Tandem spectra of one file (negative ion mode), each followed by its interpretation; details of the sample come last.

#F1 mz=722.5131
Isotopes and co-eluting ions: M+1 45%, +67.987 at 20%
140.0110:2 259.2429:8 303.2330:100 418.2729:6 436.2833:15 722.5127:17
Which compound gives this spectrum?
Composition C41H73NO7P-; not identified further. (p = 1.00). Retention time: 9.3 min. Collision energy 25.
Peaks: 259.2429 C19H31- | 303.2330 C20H31O2- | 418.2729 C21H41NO5P- | 436.2833 C21H43NO6P- | 722.5127 precursor

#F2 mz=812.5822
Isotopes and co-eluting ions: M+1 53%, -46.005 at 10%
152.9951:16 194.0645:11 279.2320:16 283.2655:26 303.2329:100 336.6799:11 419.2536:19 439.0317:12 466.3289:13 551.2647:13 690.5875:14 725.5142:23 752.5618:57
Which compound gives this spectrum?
Composition C45H83NO9P-; not identified further. (p = 0.95). Retention time: 9.3 min. Collision energy 25.
Peaks: 152.9951 C3H6O5P- | 279.2320 C18H31O2- | 303.2329 C20H31O2- | 466.3289 C23H49NO6P-

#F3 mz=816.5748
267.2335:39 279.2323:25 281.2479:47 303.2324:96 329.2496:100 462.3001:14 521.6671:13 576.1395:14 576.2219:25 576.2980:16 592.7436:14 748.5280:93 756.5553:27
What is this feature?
Ion formula probably C44H83NO10P-. Retention time: 9.4 min. Collision energy 25.
Peaks: 267.2335 C17H31O2- | 279.2323 C18H31O2- | 281.2479 C18H33O2- | 303.2324 C20H31O2- | 462.3001 C23H45NO6P- | 748.5280 C43H75NO7P- | 756.5553 C42H79NO8P-

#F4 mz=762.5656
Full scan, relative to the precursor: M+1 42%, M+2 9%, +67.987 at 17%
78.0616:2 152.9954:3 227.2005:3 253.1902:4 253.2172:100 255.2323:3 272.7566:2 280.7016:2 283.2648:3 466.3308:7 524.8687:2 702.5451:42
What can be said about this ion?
Composition C41H81NO9P-; not identified further. (p = 1.00). Retention time: 9.3 min. Collision energy 25.
Peaks: 253.2172 C16H29O2- | 466.3308 C23H49NO6P- | 702.5451 C39H77NO7P-

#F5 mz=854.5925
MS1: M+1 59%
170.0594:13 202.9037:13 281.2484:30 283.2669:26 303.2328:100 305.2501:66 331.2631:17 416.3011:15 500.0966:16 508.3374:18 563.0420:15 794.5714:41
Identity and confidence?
[M+HCOO]- of PC 18:1_20:3, C46H84NO8P (rule-based lipid annotation). Retention time: 9.4 min. Collision energy 25.
Peaks: 170.0594 C4H13NO4P- | 281.2484 C18H33O2- | 303.2328 C20H31O2- | 331.2631 C22H35O2- | 416.3011 C22H42NO6- | 794.5714 C45H81NO8P-

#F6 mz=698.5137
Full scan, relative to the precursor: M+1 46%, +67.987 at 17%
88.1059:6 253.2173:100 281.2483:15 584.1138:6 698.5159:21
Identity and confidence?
C39H73NO7P-; most likely C39H74NO7P as [M-H]-. No structure assigned. Likely class: Glycerophospholipids. (p = 0.97). Retention time: 9.3 min. Collision energy 25.
Peaks: 253.2173 C16H29O2- | 281.2483 C18H33O2- | 698.5159 precursor

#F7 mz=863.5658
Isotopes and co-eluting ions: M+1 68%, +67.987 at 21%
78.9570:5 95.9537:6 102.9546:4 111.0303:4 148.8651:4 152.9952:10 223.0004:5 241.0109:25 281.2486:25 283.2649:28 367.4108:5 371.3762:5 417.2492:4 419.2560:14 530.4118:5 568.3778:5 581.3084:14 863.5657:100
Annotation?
Head-group and chain ions give phosphatidylinositol: PI 18:0_18:1, C45H85O13P, [M-H]-. Retention time: 9.3 min. Collision energy 25.
Peaks: 111.0303 C2H7O5- | 152.9952 C3H6O5P- | 223.0004 C6H8O7P- | 241.0109 C6H10O8P- | 281.2486 C18H33O2- | 283.2649 C18H35O2- | 417.2492 C21H37O8- | 419.2560 C21H40O6P- | 581.3084 C27H50O11P- | 863.5657 precursor

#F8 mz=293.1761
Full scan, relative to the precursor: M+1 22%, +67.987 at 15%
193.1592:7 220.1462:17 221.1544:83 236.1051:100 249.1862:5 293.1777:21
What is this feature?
Composition C17H25O4-; not identified further. (p = 1.00). Retention time: 9.4 min. Collision energy 25.
Peaks: 193.1592 C13H21O- | 220.1462 C14H20O2-• | 221.1544 C14H21O2- | 236.1051 C13H16O4-• | 249.1862 C16H25O2- | 293.1777 precursor

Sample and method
Sample origin: Homo sapiens
MS platform: Thermo Q Exactive Orbitrap
This injection: blank injection
Sample: method: negative ion mode; medium: DMEM with 10% fetal bovine serum; extract: methanol-chloroform lipid extraction; material: renal cancer cells; strain: RCC4; genotype: control shRNA (shNC)
Study: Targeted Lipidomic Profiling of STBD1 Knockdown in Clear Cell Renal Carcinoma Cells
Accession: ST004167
